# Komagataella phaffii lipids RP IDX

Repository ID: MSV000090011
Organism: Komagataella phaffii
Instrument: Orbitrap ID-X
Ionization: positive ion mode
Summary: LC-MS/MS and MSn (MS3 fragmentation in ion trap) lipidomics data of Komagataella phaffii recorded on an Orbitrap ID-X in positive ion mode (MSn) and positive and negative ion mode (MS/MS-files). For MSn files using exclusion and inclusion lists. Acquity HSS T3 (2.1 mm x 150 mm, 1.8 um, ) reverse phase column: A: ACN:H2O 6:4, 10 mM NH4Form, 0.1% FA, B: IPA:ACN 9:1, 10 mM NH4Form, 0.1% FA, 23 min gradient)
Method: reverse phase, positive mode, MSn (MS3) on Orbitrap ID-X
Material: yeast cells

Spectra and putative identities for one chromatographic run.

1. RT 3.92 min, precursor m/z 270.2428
81.0697:7[C6H9+] 83.0854:14[C6H11+] 95.0853:23[C7H11+] 97.0646:8[C6H9O+] 97.1009:14[C7H13+] 109.1010:23[C8H13+] 119.0854:9[C9H11+] 133.1010:10[C10H13+] 137.0959:8[C9H13O+] 147.1167:6[C11H15+] 151.1479:13[C11H19+] 175.1480:97[C13H19+ loss of C3H13NO2] 176.1513:7 193.1586:100[C13H21O+ loss of C3H11NO] 194.1620:7 211.1691:69[C13H23O2+ loss of C3H9N] 229.1796:27 229.1991:16
Call: Ion formula C16H32NO2+; adduct and structure open.

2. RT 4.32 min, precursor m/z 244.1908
67.0540:14[C5H7+] 81.0696:48[C6H9+] 83.0852:25[C6H11+] 93.0696:14[C7H9+] 95.0852:34[C7H11+] 97.0645:9[C6H9O+] 97.1009:23[C7H13+] 107.0852:27[C8H11+] 111.0801:10[C7H11O+] 121.1008:21[C9H13+] 131.0852:19[C10H11+] 163.1478:100[C12H19+ loss of CH7NO3] 173.1321:14[C13H17+ loss of H9NO3] 181.1584:99[C12H21O+ loss of CH5NO2] 198.1848:16[C12H24NO+ loss of CH2O2] 226.1797:9[C13H24NO2+ loss of H2O] 227.1637:23[C13H23O3+ loss of NH3] 244.1903:29[C13H26NO3+ (precursor)]
Call: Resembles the [M+H]+ spectrum of Brassylic acid (O=C(O)CCCCCCCCCCCC(=O)O, m/z 245.1747); the precursor differs by +HN -O. 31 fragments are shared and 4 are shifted. That gives C13H25NO3 ([M+H]+). Likely change: O replaced by NH (such as acid to amide). The link is tentative.

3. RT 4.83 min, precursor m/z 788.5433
87.0520:6 184.0970:100[C9H14NO3+] 269.1740:4[C15H25O4+] 353.0370:5 380.7940:5 477.3701:7[C26H54O5P+] 660.6450:4 665.6980:8 744.4540:7 752.5580:14 754.8320:18 770.5790:8
Call: Ion formula C42H79NO10P+; adduct and structure open. Likely class: Glycerophospholipids.

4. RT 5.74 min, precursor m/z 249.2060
57.0697:13[C4H9+] 59.0490:100[C3H7O+] 60.9850:3 98.1066:3 115.1115:16[C7H15O+] 117.0908:9[C6H13O2+] 123.8871:3 137.0509:3 145.8612:3 173.1534:8[C10H21O2+ loss of C3H8O2] 185.1543:3
Call: Ion C13H29O4+, likely [M+H]+ of C13H28O4; structure open. Likely class: Organooxygen compounds.
Chance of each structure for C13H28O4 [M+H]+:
- Tri(propylene glycol) butyl ether, CCCCOCC(C)OCC(C)OCC(C)O 0.11
- 2-[2-(2-butoxypropoxy)propoxy]propan-1-ol, CCCCOC(C)COC(C)COC(C)CO 0.04
- 3-[3-(3-butoxypropoxy)propoxy]propan-1-ol, CCCCOCCCOCCCOCCCO 0.03
- other 0.82

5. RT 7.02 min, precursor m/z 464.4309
89.0595:7 113.1465:4 133.0855:7 147.1031:9 147.1099:11 147.1166:6[C11H15+] 195.1224:17[C8H19O5+] 198.8795:4 215.8904:4 447.3717:8 447.4043:100[C26H55O5+ loss of NH3] 447.4398:4
Call: Ion C26H58NO5+, likely [M+NH4]+ of C26H54O5; structure open. Likely class: Organooxygen compounds.
Chance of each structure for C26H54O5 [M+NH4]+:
- 2-[2-[2-(2-octadecoxyethoxy)ethoxy]ethoxy]ethanol, CCCCCCCCCCCCCCCCCCOCCOCCOCCOCCO 0.46
- other 0.54

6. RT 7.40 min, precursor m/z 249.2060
57.0697:8[C4H9+] 59.0489:100[C3H7O+] 60.9800:3 115.1114:11[C7H15O+] 117.0907:6[C6H13O2+] 147.0955:4 147.1027:6 147.1098:8 147.1171:5[C11H15+] 170.9942:3 173.1532:7[C10H21O2+ loss of C3H8O2] 179.7805:2 202.0751:3 211.7495:2
Call: Ion C13H29O4+, likely [M+H]+ of C13H28O4; structure open. Likely class: Organooxygen compounds.
Chance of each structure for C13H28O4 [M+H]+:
- Tri(propylene glycol) butyl ether, CCCCOCC(C)OCC(C)OCC(C)O 0.11
- 2-[2-(2-butoxypropoxy)propoxy]propan-1-ol, CCCCOC(C)COC(C)COC(C)CO 0.04
- 3-[3-(3-butoxypropoxy)propoxy]propan-1-ol, CCCCOCCCOCCCOCCCO 0.03
- other 0.82

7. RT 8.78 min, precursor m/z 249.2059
57.0697:11[C4H9+] 59.0490:100[C3H7O+] 62.9866:3 81.9839:4 106.0680:4 115.1116:9[C7H15O+] 115.9963:3 117.0908:8[C6H13O2+] 129.8531:3 147.0978:6 147.1050:9 147.1128:9 147.1194:5 172.0306:4 173.1531:10[C10H21O2+ loss of C3H8O2]
Call: Ion C13H29O4+, likely [M+H]+ of C13H28O4; structure open. Likely class: Organooxygen compounds.
Chance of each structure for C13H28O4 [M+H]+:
- Tri(propylene glycol) butyl ether, CCCCOCC(C)OCC(C)OCC(C)O 0.11
- 2-[2-(2-butoxypropoxy)propoxy]propan-1-ol, CCCCOC(C)COC(C)COC(C)CO 0.04
- 3-[3-(3-butoxypropoxy)propoxy]propan-1-ol, CCCCOCCCOCCCOCCCO 0.03
- other 0.82

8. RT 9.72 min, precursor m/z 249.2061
57.0698:6[C4H9+] 59.0489:100[C3H7O+] 78.0648:4 115.1114:15[C7H15O+] 117.0909:11[C6H13O2+] 160.0421:5 173.1531:12[C10H21O2+ loss of C3H8O2] 202.8765:4
Call: Ion C13H29O4+, likely [M+H]+ of C13H28O4; structure open. Likely class: Organooxygen compounds.
Chance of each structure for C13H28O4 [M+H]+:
- Tri(propylene glycol) butyl ether, CCCCOCC(C)OCC(C)OCC(C)O 0.11
- 2-[2-(2-butoxypropoxy)propoxy]propan-1-ol, CCCCOC(C)COC(C)COC(C)CO 0.04
- 3-[3-(3-butoxypropoxy)propoxy]propan-1-ol, CCCCOCCCOCCCOCCCO 0.03
- other 0.82

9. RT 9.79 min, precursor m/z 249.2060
57.0333:4 57.0697:8[C4H9+] 59.0489:100[C3H7O+] 60.9807:3 101.0958:4 115.1114:19[C7H15O+] 117.0909:5[C6H13O2+] 151.9606:4 173.1531:10[C10H21O2+ loss of C3H8O2]
Call: Ion C13H29O4+, likely [M+H]+ of C13H28O4; structure open. Likely class: Organooxygen compounds.
Chance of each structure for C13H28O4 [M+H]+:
- Tri(propylene glycol) butyl ether, CCCCOCC(C)OCC(C)OCC(C)O 0.11
- 2-[2-(2-butoxypropoxy)propoxy]propan-1-ol, CCCCOC(C)COC(C)COC(C)CO 0.04
- 3-[3-(3-butoxypropoxy)propoxy]propan-1-ol, CCCCOCCCOCCCOCCCO 0.03
- other 0.82

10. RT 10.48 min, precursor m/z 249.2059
57.0698:11[C4H9+] 59.0490:100[C3H7O+] 72.9436:3 101.0961:3 109.1331:3 115.1116:12[C7H15O+] 117.0910:5[C6H13O2+] 147.0995:6 147.1060:8 147.1130:7 147.1204:4 173.1533:5[C10H21O2+ loss of C3H8O2]
Call: Ion C13H29O4+, likely [M+H]+ of C13H28O4; structure open. Likely class: Organooxygen compounds.
Chance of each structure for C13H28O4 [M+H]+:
- Tri(propylene glycol) butyl ether, CCCCOCC(C)OCC(C)OCC(C)O 0.11
- 2-[2-(2-butoxypropoxy)propoxy]propan-1-ol, CCCCOC(C)COC(C)COC(C)CO 0.04
- 3-[3-(3-butoxypropoxy)propoxy]propan-1-ol, CCCCOCCCOCCCOCCCO 0.03
- other 0.82

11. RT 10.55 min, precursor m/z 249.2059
54.0404:3 57.0696:11[C4H9+] 58.9503:3 59.0489:100[C3H7O+] 115.0888:3 115.1112:10[C7H15O+] 117.0906:7[C6H13O2+] 147.0989:4 147.1049:7 147.1116:8 147.1174:5[C11H15+] 173.1532:10[C10H21O2+ loss of C3H8O2] 232.0966:3
Call: Ion C13H29O4+, likely [M+H]+ of C13H28O4; structure open. Likely class: Organooxygen compounds.
Chance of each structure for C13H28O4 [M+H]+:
- Tri(propylene glycol) butyl ether, CCCCOCC(C)OCC(C)OCC(C)O 0.11
- 2-[2-(2-butoxypropoxy)propoxy]propan-1-ol, CCCCOC(C)COC(C)COC(C)CO 0.04
- 3-[3-(3-butoxypropoxy)propoxy]propan-1-ol, CCCCOCCCOCCCOCCCO 0.03
- other 0.82

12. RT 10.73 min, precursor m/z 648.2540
149.0101:13 221.1451:6 223.0491:15[C13H7N2O2+] 225.0120:8 281.0080:72 297.0630:5[C17H8F3N2+] 299.0261:100 344.6730:4 354.8560:4 355.2030:10 371.8540:2 415.0090:30 503.1490:55[C25H19F2N7O3+•] 504.0991:3
Call: C33H33F3N7O4+ fits the precursor and fragments; [M+H]+ of C33H32F3N7O4. Structure not assigned.

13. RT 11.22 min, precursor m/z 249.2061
57.0697:9[C4H9+] 59.0490:100[C3H7O+] 115.1116:8[C7H15O+] 117.0909:7[C6H13O2+] 127.9299:3 147.1003:6 147.1077:13 147.1147:7 147.1225:5 173.1535:7[C10H21O2+ loss of C3H8O2] 182.1073:3 216.7750:3
Call: Ion C13H29O4+, likely [M+H]+ of C13H28O4; structure open. Likely class: Organooxygen compounds.
Chance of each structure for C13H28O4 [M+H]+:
- Tri(propylene glycol) butyl ether, CCCCOCC(C)OCC(C)OCC(C)O 0.11
- 2-[2-(2-butoxypropoxy)propoxy]propan-1-ol, CCCCOC(C)COC(C)COC(C)CO 0.04
- 3-[3-(3-butoxypropoxy)propoxy]propan-1-ol, CCCCOCCCOCCCOCCCO 0.03
- other 0.82

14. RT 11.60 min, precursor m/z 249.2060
57.0697:12[C4H9+] 59.0490:100[C3H7O+] 92.0840:4 100.0194:4 115.1116:16[C7H15O+] 117.0908:11[C6H13O2+] 132.9416:3 147.0953:4 147.1023:7[C7H15O3+] 147.1095:11 147.1171:9[C11H15+] 147.1315:4 147.9920:3 173.1537:7[C10H21O2+ loss of C3H8O2] 174.2189:3 224.8608:3
Call: Ion C13H29O4+, likely [M+H]+ of C13H28O4; structure open. Likely class: Organooxygen compounds.
Chance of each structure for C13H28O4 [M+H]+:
- Tri(propylene glycol) butyl ether, CCCCOCC(C)OCC(C)OCC(C)O 0.11
- 2-[2-(2-butoxypropoxy)propoxy]propan-1-ol, CCCCOC(C)COC(C)COC(C)CO 0.04
- 3-[3-(3-butoxypropoxy)propoxy]propan-1-ol, CCCCOCCCOCCCOCCCO 0.03
- other 0.82

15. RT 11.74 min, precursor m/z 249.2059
57.0698:7[C4H9+] 59.0490:100[C3H7O+] 109.9294:3 115.1115:16[C7H15O+] 117.0909:6[C6H13O2+] 147.1002:5 147.1072:9 147.1145:7 147.1216:5 173.1534:6[C10H21O2+ loss of C3H8O2] 199.9405:3
Call: Ion C13H29O4+, likely [M+H]+ of C13H28O4; structure open. Likely class: Organooxygen compounds.
Chance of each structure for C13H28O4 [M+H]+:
- Tri(propylene glycol) butyl ether, CCCCOCC(C)OCC(C)OCC(C)O 0.11
- 2-[2-(2-butoxypropoxy)propoxy]propan-1-ol, CCCCOC(C)COC(C)COC(C)CO 0.04
- 3-[3-(3-butoxypropoxy)propoxy]propan-1-ol, CCCCOCCCOCCCOCCCO 0.03
- other 0.82

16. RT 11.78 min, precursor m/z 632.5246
147.0940:4 147.1006:5[C7H15O3+] 147.1077:9 147.1152:7 147.1219:4 243.2106:4 261.2211:14[C18H29O+] 268.1898:4 333.2431:5 334.1104:3 335.2580:83[C21H35O3+] 337.2737:100[C21H37O3+] 339.2894:4[C21H39O3+] 499.2057:3 597.4876:65[C39H65O4+ loss of H2O + NH3] 615.4985:58[C39H67O5+ loss of NH3]
Call: Head-group and chain ions give diacylglycerol: DG 18:2_18:3, C39H66O5, [M+NH4]+. Double-bond positions are not determined.

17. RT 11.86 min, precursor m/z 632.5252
109.1011:2 123.1166:2 149.1323:2 163.1479:3 243.2106:6[C18H27+] 259.2056:3 261.2212:16[C18H29O+] 263.2366:3 317.2477:3 333.2426:5[C21H33O3+] 335.2582:81[C21H35O3+] 337.2738:100[C21H37O3+] 339.2893:5[C21H39O3+] 523.4501:2 597.4877:80[C39H65O4+ loss of H2O + NH3] 615.4984:58[C39H67O5+ loss of NH3]
Call: diacylglycerol; DG 18:2_18:3; C39H66O5; [M+NH4]+.

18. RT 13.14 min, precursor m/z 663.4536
383.1404:3[C22H24O4P+] 439.2032:26[C26H32O4P+] 495.2657:100[C30H40O4P+] 551.3281:29[C34H48O4P+] 607.3909:4[C38H56O4P+ loss of C4H8]
Call: Neutral formula C42H63O4P ([M+H]+); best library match Tris(2,4-di-tert-butylphenyl)phosphate, SMILES CC(C)(C)c1ccc(OP(=O)(Oc2ccc(C(C)(C)C)cc2C(C)(C)C)Oc2ccc(C(C)(C)C)cc2C(C)(C)C)c(C(C)(C)C)c1. Isomers are not excluded. (Organic acids and derivatives / Organic phosphoric acids and derivatives)

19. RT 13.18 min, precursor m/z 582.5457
242.9257:3 247.2427:2 252.2683:2 264.2684:21[C18H34N+] 282.2788:4 300.2895:4 534.5240:13[C35H68NO2+ loss of CH4O2] 546.5241:50[C36H68NO2+ loss of 2 H2O] 564.5348:100[C36H70NO3+ loss of H2O]
Call: [M+H]+ of Cer 36:1;O3, C36H71NO4.

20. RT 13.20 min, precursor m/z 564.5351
120.9952:5 130.0795:4 194.7794:4 215.0554:4 252.2679:31[C17H34N+] 262.2523:11[C18H32N+] 264.2681:100[C18H34N+] 282.2785:11[C18H36NO+] 323.7484:4 392.1208:4 435.5113:4 479.9283:4
Call: Lipid: Cer 18:1;O2/18:1 (C36H69NO3, [M+H]+). Co-elutes with 19, which gives this ion as a fragment: possibly formed in the source.

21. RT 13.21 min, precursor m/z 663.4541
383.1404:4[C22H24O4P+] 439.2032:26[C26H32O4P+] 495.2658:100[C30H40O4P+] 551.3282:31[C34H48O4P+] 607.3909:4[C38H56O4P+ loss of C4H8]
Call: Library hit: Tris(2,4-di-tert-butylphenyl)phosphate; C42H63O4P; [M+H]+; CC(C)(C)c1ccc(OP(=O)(Oc2ccc(C(C)(C)C)cc2C(C)(C)C)Oc2ccc(C(C)(C)C)cc2C(C)(C)C)c(C(C)(C)C)c1. (Organic acids and derivatives > Organic phosphoric acids and derivatives)

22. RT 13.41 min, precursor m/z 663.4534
88.8859:2 98.0111:2 100.9913:2 206.7717:3 253.2941:2 307.9698:3 379.9630:2 383.1408:3[C22H24O4P+] 406.4694:3 439.2030:25[C26H32O4P+] 495.2654:100[C30H40O4P+] 538.9766:3 551.3279:26[C34H48O4P+] 607.3918:4[C38H56O4P+ loss of C4H8]
Call: Putatively Tris(2,4-di-tert-butylphenyl)phosphate (C42H63O4P, [M+H]+): C(C)(C)(C)c1cc(C(C)(C)C)ccc1OP(=O)(Oc1ccc(C(C)(C)C)cc1C(C)(C)C)Oc1ccc(C(C)(C)C)cc1C(C)(C)C A positional isomer or stereoisomer could give the same spectrum. Compound class: Organic acids and derivatives > Organic phosphoric acids and derivatives.

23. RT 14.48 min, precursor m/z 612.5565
155.1034:3 193.8863:3 239.0946:4 290.2542:3 305.9681:3 313.2733:67[C19H37O3+] 333.6804:4 339.2888:80[C21H39O3+] 355.0694:13 357.0679:14 577.5179:100[C37H69O4+ loss of H2O + NH3] 595.3474:6
Call: Fragments are those of a diacylglycerol. Mass fits DG 16:0_18:1, C37H70O5, as [M+NH4]+.

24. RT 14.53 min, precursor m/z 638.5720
81.0696:6[C6H9+] 83.0852:6[C6H11+] 95.0852:9[C7H11+] 97.1009:5[C7H13+] 107.0852:2 109.1009:5[C8H13+] 111.1165:4[C8H15+] 121.1009:7[C9H13+] 123.1165:2 135.1165:8[C10H15+] 149.1322:4 247.2417:4 265.2522:11[C18H33O+] 339.2892:100[C21H39O3+] 603.5345:24[C39H71O4+ loss of H2O + NH3]
Call: Level 3: DG 18:1_18:1 | C39H72O5 | [M+NH4]+. Double-bond positions are not determined.

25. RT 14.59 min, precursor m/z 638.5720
113.1197:3 147.0970:4 147.1045:6 147.1127:7 147.1197:4 226.1462:3 239.7503:2 263.2369:5[C18H31O+] 337.2735:46[C21H37O3+] 339.2892:26[C21H39O3+] 341.3051:40[C21H41O3+] 341.3264:4 373.8864:3 568.0119:2 603.5347:100[C39H71O4+ loss of H2O + NH3] 623.1796:2
Call: DG 36:2, C39H72O5, [M+NH4]+; diacylglycerol by its class-specific fragments. Only the total of carbons and double bonds is known.

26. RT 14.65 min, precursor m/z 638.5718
245.2254:3 263.2366:6[C18H31O+] 337.2734:73[C21H37O3+] 339.2890:9[C21H39O3+] 341.3047:68[C21H41O3+] 603.5340:100[C39H71O4+ loss of H2O + NH3] 621.5446:2
Call: Lipid: DG 18:0_18:2 (C39H72O5, [M+NH4]+).

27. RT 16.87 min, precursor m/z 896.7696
92.1161:21 94.8769:18 114.1004:23 139.0661:24 141.9475:27 194.9005:31 225.2232:31 226.9520:71 352.8998:42 597.4897:52 599.5028:100[C39H67O4+] 601.5175:58[C39H69O4+] 687.8716:42
Call: triacylglycerol; TG 54:6; C57H98O6; [M+NH4]+. Only the total of carbons and double bonds is known.
